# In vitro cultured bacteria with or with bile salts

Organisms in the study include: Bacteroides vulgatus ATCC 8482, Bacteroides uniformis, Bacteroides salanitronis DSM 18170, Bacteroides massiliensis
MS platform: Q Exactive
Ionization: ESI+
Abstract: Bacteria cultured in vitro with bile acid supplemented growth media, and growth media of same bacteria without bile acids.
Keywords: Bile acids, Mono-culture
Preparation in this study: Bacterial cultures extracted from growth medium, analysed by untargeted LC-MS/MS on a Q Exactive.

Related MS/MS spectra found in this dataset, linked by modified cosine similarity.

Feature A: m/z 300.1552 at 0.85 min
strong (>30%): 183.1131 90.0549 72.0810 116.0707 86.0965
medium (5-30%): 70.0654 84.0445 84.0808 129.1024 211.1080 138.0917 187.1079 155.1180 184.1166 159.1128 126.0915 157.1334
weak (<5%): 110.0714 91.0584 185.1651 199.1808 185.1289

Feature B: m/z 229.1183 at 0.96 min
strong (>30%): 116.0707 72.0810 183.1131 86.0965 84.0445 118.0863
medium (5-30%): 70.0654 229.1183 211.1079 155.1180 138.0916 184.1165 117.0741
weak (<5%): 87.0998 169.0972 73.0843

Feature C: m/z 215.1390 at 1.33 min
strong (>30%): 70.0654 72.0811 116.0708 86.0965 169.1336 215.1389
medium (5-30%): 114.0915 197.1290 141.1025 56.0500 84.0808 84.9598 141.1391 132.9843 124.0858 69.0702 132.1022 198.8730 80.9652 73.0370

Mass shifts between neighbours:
C to B: +13.9793, +O -H2
B to A: +71.0369, +C3H5NO

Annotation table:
B: C10H16N2O4, seen as [M+H]+. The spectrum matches Pyroglutamylvaline, CC(C)C(NC(=O)C1CCC(=O)N1)C(=O)O (MSI level 2). Class: Organic acids and derivatives > Carboxylic acids and derivatives.
C: Assigned ions: 72.0811 C4H10N+, 70.0654 C4H8N+. Likely formula C10H18N2O3 ([M+H]+, ion C10H19N2O3+). Class: Carboxylic acids and derivatives. Estimated probability 0.90.
A: Likely formula C13H21N3O5 ([M+H]+, ion C13H22N3O5+).
